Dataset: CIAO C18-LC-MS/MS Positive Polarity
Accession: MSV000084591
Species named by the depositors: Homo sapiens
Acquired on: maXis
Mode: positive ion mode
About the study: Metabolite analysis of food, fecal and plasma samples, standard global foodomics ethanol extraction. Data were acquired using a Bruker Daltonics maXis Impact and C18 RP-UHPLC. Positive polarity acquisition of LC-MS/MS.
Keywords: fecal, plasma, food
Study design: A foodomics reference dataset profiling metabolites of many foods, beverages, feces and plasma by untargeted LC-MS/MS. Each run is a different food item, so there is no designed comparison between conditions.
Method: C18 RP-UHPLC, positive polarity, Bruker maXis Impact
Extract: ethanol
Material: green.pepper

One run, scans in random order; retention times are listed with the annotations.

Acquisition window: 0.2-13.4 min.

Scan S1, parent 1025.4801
dominant (25-100%)	105.019 [C3H5O4+]	127.040 [C6H7O3+]	129.055 [C6H9O3+]	145.050 [C6H9O4+]	147.066 [C6H11O4+]	213.039 [C9H9O6+]	231.051 [C9H11O7+]	249.061 [C9H13O8+]	255.088 [C12H15O6+]	271.243 [C20H31+]	273.098 [C12H17O7+]	309.117	359.098 [C15H19O10+]	395.118 [C15H23O12+]
intermediate (5-25%)	85.029 [C4H5O2+]	149.133 [C11H17+]	215.180 [C16H23+]	237.075 [C12H13O5+]	272.248	341.087 [C15H17O9+]	377.107 [C15H21O11+]	411.113 [C15H23O13+]
Assignment: Composition C47H77O24+; not identified further. Likely class: Prenol lipids. (p = 0.99). Retention time: 4.9 min.

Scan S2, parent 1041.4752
dominant (25-100%)	105.019 [C3H5O4+]	127.040 [C6H7O3+]	145.050 [C6H9O4+]	231.051 [C9H11O7+]	249.061 [C9H13O8+]	271.243 [C20H31+]	411.114 [C15H23O13+]
intermediate (5-25%)	85.029 [C4H5O2+]	135.117 [C10H15+]	149.133 [C11H17+]	161.133 [C12H17+]	163.060 [C6H11O5+]	163.149 [C12H19+]	175.149 [C13H19+]	177.164 [C13H21+]	213.040 [C9H9O6+]	215.180 [C16H23+]	250.065	272.247	289.253 [C20H33O+]	325.114 [C12H21O10+]	393.104 [C15H21O12+]
Assignment: Composition C47H77O25+; not identified further. Likely class: Prenol lipids. (p = 0.97). Retention time: 5.0 min.

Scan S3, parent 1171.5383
dominant (25-100%)	105.019 [C3H5O4+]	127.039 [C6H7O3+]	129.055 [C6H9O3+]	145.050 [C6H9O4+]	147.066 [C6H11O4+]	213.040 [C9H9O6+]	231.051 [C9H11O7+]	239.092 [C12H15O5+]	249.061 [C9H13O8+]	271.243 [C20H31+]	293.124 [C12H21O8+]	341.088 [C15H17O9+]	359.098 [C15H19O10+]	377.109 [C15H21O11+]	395.119 [C15H23O12+]
intermediate (5-25%)	111.044 [C6H7O2+]	237.077 [C12H13O5+]	255.087 [C12H15O6+]	257.103 [C12H17O6+]	273.098 [C12H17O7+]	275.113 [C12H19O7+]	411.114 [C15H23O13+]
Assignment: Composition C53H87O28+; not identified further. Likely class: Prenol lipids. (p = 0.91). Retention time: 5.1 min.

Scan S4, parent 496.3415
dominant (25-100%)	104.108 [C5H14NO+]	184.074 [C5H15NO4P+]
intermediate (5-25%)	185.077	313.277	496.339 [C24H51NO7P+ precursor]
minor (0-5%)	86.097	123.044	125.001 [C2H6O4P+]	251.128	314.279	478.329 [C24H49NO6P+]
Assignment: lysophosphatidylcholine; LPC 16:0; C24H50NO7P; [M+H]+. Retention time: 7.0 min.

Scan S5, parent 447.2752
dominant (25-100%)	93.070 [C7H9+]	95.086 [C7H11+]	105.070 [C8H9+]	119.086 [C9H11+]	121.101 [C9H13+]	131.085 [C10H11+]	133.102 [C10H13+]	139.075 [C8H11O2+]	145.102 [C11H13+]	147.117 [C11H15+]	157.102 [C12H13+]	159.118 [C12H15+]	161.133 [C12H17+]	169.102 [C13H13+]	171.117 [C13H15+]	173.133 [C13H17+]	187.149 [C14H19+]	189.164 [C14H21+]
intermediate (5-25%)	107.086 [C8H11+]	135.081 [C9H11O+]	143.085 [C11H11+]	185.134
Assignment: Composition C26H39O6+; not identified further. Likely class: Prenol lipids. (p = 0.97). Retention time: 5.9 min.

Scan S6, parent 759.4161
dominant (25-100%)	85.029 [C4H5O2+]	129.055 [C6H9O3+]	145.050 [C6H9O4+]	147.066 [C6H11O4+]	149.133 [C11H17+]	201.165 [C15H21+]	215.181 [C16H23+]	271.243 [C20H31+]
intermediate (5-25%)	107.086 [C8H11+]	109.102 [C8H13+]	135.117 [C10H15+]	145.102 [C11H13+]	147.118 [C11H15+]	159.117 [C12H15+]	161.133 [C12H17+]	163.059	163.148 [C12H19+]	175.148 [C13H19+]	177.163 [C13H21+]	189.164 [C14H21+]	272.248	289.252 [C20H33O+]
Assignment: C38H63O15+; most likely C38H62O15 as [M+H]+. No structure assigned. Likely class: Prenol lipids. (p = 0.85). Retention time: 4.8 min.

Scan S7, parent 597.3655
dominant (25-100%)	85.029 [C4H5O2+]	119.086 [C9H11+]	121.102 [C9H13+]	129.054 [C6H9O3+]	135.118 [C10H15+]	147.117 [C11H15+]	149.133 [C11H17+]	159.117 [C12H15+]	161.133 [C12H17+]	163.149 [C12H19+]	201.165 [C15H21+]	215.178	271.244 [C20H31+]
intermediate (5-25%)	105.071 [C8H9+]	109.102 [C8H13+]	147.066 [C6H11O4+]	173.133 [C13H17+]	175.149 [C13H19+]	189.164 [C14H21+]	203.179 [C15H23+]	269.228 [C20H29+]	272.247
Assignment: Composition C32H53O10+; not identified further. Likely class: Prenol lipids. (p = 1.00). Retention time: 5.3 min.

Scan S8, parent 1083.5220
dominant (25-100%)	129.055 [C6H9O3+]	145.050 [C6H9O4+]	147.066 [C6H11O4+]	163.061 [C6H11O5+]	271.243 [C20H31+]	273.098 [C12H17O7+]	309.119 [C12H21O9+]
intermediate (5-25%)	85.029 [C4H5O2+]	111.045 [C6H7O2+]	127.040 [C6H7O3+]	148.070	149.133 [C11H17+]	163.148 [C12H19+]	175.149	177.165	215.180 [C16H23+]	255.087 [C12H15O6+]	272.246	289.093 [C12H17O8+]	310.123	325.114 [C12H21O10+]	417.298
Assignment: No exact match. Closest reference: Capsianoside ii, C=CC(C)(CCC=C(C)CCC=C(C)CCC=C(C)COC1OC(C)C(O)C(OC2OC(COC3OC(C)C(O)C(O)C3O)C(O)C(O)C2O)C1O)OC1OC(CO)C(O)C(O)C1OC1OC(CO)C(O)C(O)C1O ([M+H-H2O]+ 1067.5269), shifted by +15.9949 (+O). (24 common, 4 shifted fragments) Ion formula C50H83O25+. Treat the relationship as a lead only. Retention time: 4.8 min.

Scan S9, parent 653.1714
dominant (25-100%)	153.018 [C7H5O4+]	273.076 [C15H13O5+]
intermediate (5-25%)	271.062 [C15H11O5+]	274.082
minor (0-5%)	97.029 [C5H5O2+]	127.039	137.059	145.049	159.029 [C6H7O5+]	171.032	179.035	181.087	195.028	213.042	241.077	272.068	287.051	339.090
Assignment: Composition C29H33O17+; not identified further. Likely class: Flavonoids. (p = 0.98). Retention time: 4.3 min.

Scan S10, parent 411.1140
dominant (25-100%)	85.029 [C4H5O2+]	87.008 [C3H3O3+]	105.018 [C3H5O4+]	109.029 [C6H5O2+]	127.040 [C6H7O3+]	145.050 [C6H9O4+]	231.050 [C9H11O7+]
intermediate (5-25%)	69.034 [C4H5O+]	81.034 [C5H5O+]	97.029 [C5H5O2+]	99.045	128.043	129.019 [C5H5O4+]	159.029 [C6H7O5+]	171.029 [C7H7O5+]	189.040 [C7H9O6+]	249.063
minor (0-5%)	101.025	103.039 [C4H7O3+]	110.033	147.029 [C5H7O5+]	213.040 [C9H9O6+]
Assignment: Tentative composition C15H23O13+. (p = 0.80). Retention time: 4.7 min.
Chance of each structure for C15H24O14 [M+H-H2O]+: O=C(O)CC(=O)OCC1OC(OC2C(CO)OC(O)C(O)C2O)C(O)C(O)C1O (in silico): 0.11; O=C(O)CC(=O)OCC1OC(OCC2OC(O)C(O)C(O)C2O)C(O)C(O)C1O (in silico): 0.06; something else: 0.83

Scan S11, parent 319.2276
dominant (25-100%)	69.071 [C5H9+]	81.070 [C6H9+]	93.070 [C7H9+]	95.086 [C7H11+]	97.029 [C5H5O2+]	105.070 [C8H9+]	107.086 [C8H11+]	109.102 [C8H13+]	115.039 [C5H7O3+]	119.086 [C9H11+]	121.102 [C9H13+]	123.117 [C9H15+]	131.085 [C10H11+]	133.101 [C10H13+]	135.117 [C10H15+]	145.102 [C11H13+]	147.117 [C11H15+]	157.101 [C12H13+]	161.133 [C12H17+]	173.134 [C13H17+]	189.165 [C14H21+]	191.179 [C14H23+]
Assignment: Composition C20H31O3+; not identified further. (p = 1.00). Retention time: 4.9 min.

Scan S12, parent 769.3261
dominant (25-100%)	287.038 [C9H12NaO9+]	289.054 [C9H14NaO9+]	607.273 [C29H44NaO12+]	769.326 [C35H54NaO17+ precursor]
intermediate (5-25%)	243.049 [C8H12NaO7+]	245.064 [C8H14NaO7+]	290.057	341.210 [C20H30NaO3+]	503.262 [C26H40NaO8+]	504.264	505.278 [C26H42NaO8+]	563.282 [C28H44NaO10+]	608.276	609.279	725.335 [C34H54NaO15+]
minor (0-5%)	185.043	288.041	359.221 [C20H32NaO4+]	375.185	459.206	506.280	521.273 [C26H42NaO9+]
Assignment: C35H54NaO17+; most likely C35H54O17 as [M+Na]+. No structure assigned. (p = 0.90). Retention time: 4.9 min.

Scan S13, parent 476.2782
dominant (25-100%)	335.259 [C21H35O3+]
intermediate (5-25%)	81.071 [C6H9+]	95.088	107.087	109.103	121.101 [C9H13+]	135.119	304.262	336.261
minor (0-5%)	79.055 [C6H7+]	91.056	93.071	119.086	123.042	123.080	123.119	135.082	145.104	147.117 [C11H15+]	149.132 [C11H17+]	173.133	337.263
Assignment: Level 3: LPE 18:3 | C23H42NO7P | [M+H]+. Retention time: 6.4 min.

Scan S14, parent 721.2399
dominant (25-100%)	85.029 [C4H5O2+]	105.019 [C3H5O4+]	111.045 [C6H7O2+]	127.039 [C6H7O3+]	129.055 [C6H9O3+]	145.050 [C6H9O4+]	147.065 [C6H11O4+]	213.039 [C9H9O6+]	231.051 [C9H11O7+]	237.077 [C12H13O5+]	239.092 [C12H15O5+]	249.061 [C9H13O8+]	255.087 [C12H15O6+]	275.113 [C12H19O7+]	293.124 [C12H21O8+]	359.098 [C15H19O10+]
intermediate (5-25%)	109.029 [C6H5O2+]	153.055 [C8H9O3+]	171.066 [C8H11O4+]	189.040 [C7H9O6+]	257.102 [C12H17O6+]	341.087 [C15H17O9+]
Assignment: C27H45O22+; most likely C27H44O22 as [M+H]+. No structure assigned. Likely class: Organooxygen compounds. (p = 0.92). Retention time: 5.1 min.

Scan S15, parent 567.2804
dominant (25-100%)	105.019 [C3H5O4+]	119.086 [C9H11+]	121.101 [C9H13+]	127.040 [C6H7O3+]	145.050 [C6H9O4+]	145.102 [C11H13+]	159.118 [C12H15+]	161.133 [C12H17+]	173.132 [C13H17+]	189.164 [C14H21+]	201.165 [C15H21+]	255.212 [C19H27+]	283.206 [C20H27O+]	301.217 [C20H29O2+]
intermediate (5-25%)	85.029 [C4H5O2+]	95.086 [C7H11+]	105.071 [C8H9+]	107.085 [C8H11+]	133.102 [C10H13+]	147.117 [C11H15+]	202.171	302.220
Assignment: Composition C29H43O11+; not identified further. (p = 0.97). Retention time: 4.9 min.

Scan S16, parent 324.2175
dominant (25-100%)	124.113 [C8H14N+]	324.219 [C18H30NO4+ precursor]
intermediate (5-25%)	93.070 [C7H9+]	94.074	96.081 [C6H10N+]	125.116	220.113
minor (0-5%)	97.067	105.070 [C8H9+]	109.101	137.097	140.108	263.125
Assignment: C18H30NO4+; most likely C18H29NO4 as [M+H]+. No structure assigned. (p = 0.95). Retention time: 4.2 min.
Chance of each structure for C18H29NO4 [M+H]+: CN1C2CCC1CC(OC(=O)C1C(O)C(O)C3CC1C3(C)C)C2: 0.24; something else: 0.76

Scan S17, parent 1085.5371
dominant (25-100%)	129.055 [C6H9O3+]	147.066 [C6H11O4+]	239.092 [C12H15O5+]	273.097 [C12H17O7+]	275.113 [C12H19O7+]	293.124 [C12H21O8+]	309.119 [C12H21O9+]
intermediate (5-25%)	85.029 [C4H5O2+]	111.045 [C6H7O2+]	127.039 [C6H7O3+]	145.050 [C6H9O4+]	163.061 [C6H11O5+]	237.076 [C12H13O5+]	255.087 [C12H15O6+]	257.103 [C12H17O6+]	271.243 [C20H31+]	274.101	294.127	310.122	325.114 [C12H21O10+]	417.302 [C26H41O4+]	471.171 [C18H31O14+]
Assignment: [M+H]+, C50H84O25, C=CC(C)(CCC=C(C)CCC=C(C)CCC=C(C)COC1OC(C)C(O)C(OC2OC(COC3OC(C)C(O)C(O)C3O)C(O)C(O)C2O)C1O)OC1OC(CO)C(O)C(O)C1OC1OC(CO)C(O)C(O)C1O, Capsianoside ii [level 2] A positional isomer or stereoisomer could give the same spectrum. Compound class: Lipids and lipid-like molecules / Prenol lipids. Retention time: 5.0 min.

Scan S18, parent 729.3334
dominant (25-100%)	97.029 [C5H5O2+]	109.103	119.086 [C9H11+]	121.101 [C9H13+]	127.040 [C6H7O3+]	133.102 [C10H13+]	145.050 [C6H9O4+]	145.102 [C11H13+]	147.117 [C11H15+]	159.118 [C12H15+]	161.133 [C12H17+]	173.132 [C13H17+]	187.149 [C14H19+]	189.165 [C14H21+]	231.051 [C9H11O7+]	249.061 [C9H13O8+]	255.211 [C19H27+]	283.207 [C20H27O+]	301.217 [C20H29O2+]	445.258 [C26H37O6+]
intermediate (5-25%)	185.132 [C14H17+]	227.178
Assignment: C35H53O16+; most likely C35H52O16 as [M+H]+. No structure assigned. Likely class: Prenol lipids. (p = 0.91). Retention time: 4.9 min.
Chance of each structure for C35H52O16 [M+H]+: C=C1CC23CCC4C(C)(C(=O)OC5OC(COC(=O)CC(=O)O)C(O)C(O)C5O)CCCC4(C)C2CCC1(OC1OC(CO)C(O)C(O)C1O)C3: 0.13; something else: 0.87

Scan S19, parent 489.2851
dominant (25-100%)	147.044 [C9H7O2+]
intermediate (5-25%)	95.086 [C7H11+]	148.047	165.055 [C9H9O3+]	325.237 [C19H33O4+]
minor (0-5%)	81.070	107.087	109.099	119.050 [C8H7O+]	121.102 [C9H13+]	123.043	135.117 [C10H15+]	137.059	209.080	233.191	326.248
Assignment: Composition C28H41O7+; not identified further. (p = 0.99). Retention time: 6.3 min.

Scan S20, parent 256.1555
dominant (25-100%)	137.097 [C9H13O+]
intermediate (5-25%)	95.086 [C7H11+]	97.064	105.071 [C8H9+]	107.085 [C8H11+]	109.065 [C7H9O+]	109.101 [C8H13+]	123.080 [C8H11O+]	134.103	138.067	139.074	139.113 [C9H15O+]	143.085 [C11H11+]	161.060 [C10H9O2+]	161.095	176.082	179.109	181.090
minor (0-5%)	93.071 [C7H9+]	111.079	122.070	122.098
Assignment: Composition C13H22NO4+; not identified further. (p = 0.97). Retention time: 9.8 min.

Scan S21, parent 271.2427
dominant (25-100%)	81.071 [C6H9+]	93.071 [C7H9+]	95.086 [C7H11+]	105.070 [C8H9+]	107.086 [C8H11+]	109.101 [C8H13+]	119.085 [C9H11+]	121.101 [C9H13+]	131.086 [C10H11+]	133.102 [C10H13+]	135.117 [C10H15+]	145.102 [C11H13+]	147.118 [C11H15+]	149.133 [C11H17+]	159.118 [C12H15+]	161.133 [C12H17+]	173.133 [C13H17+]	175.150	187.148 [C14H19+]	201.164 [C15H21+]	215.181 [C16H23+]	271.244 [C20H31+ precursor]
Assignment: Composition C20H31+; not identified further. (p = 1.00). Retention time: 5.1 min.

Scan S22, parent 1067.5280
dominant (25-100%)	129.055 [C6H9O3+]	147.066 [C6H11O4+]	163.061 [C6H11O5+]	239.092 [C12H15O5+]	257.102 [C12H17O6+]	271.243 [C20H31+]	273.098 [C12H17O7+]	275.113 [C12H19O7+]	293.124 [C12H21O8+]	309.119 [C12H21O9+]
intermediate (5-25%)	85.029 [C4H5O2+]	111.044 [C6H7O2+]	127.040 [C6H7O3+]	145.050 [C6H9O4+]	201.075	215.180 [C16H23+]	237.077 [C12H13O5+]	255.088	294.128	310.123	325.112	417.304
Assignment: Composition C50H83O24+; not identified further. Likely class: Prenol lipids. (p = 0.99). Retention time: 5.0 min.
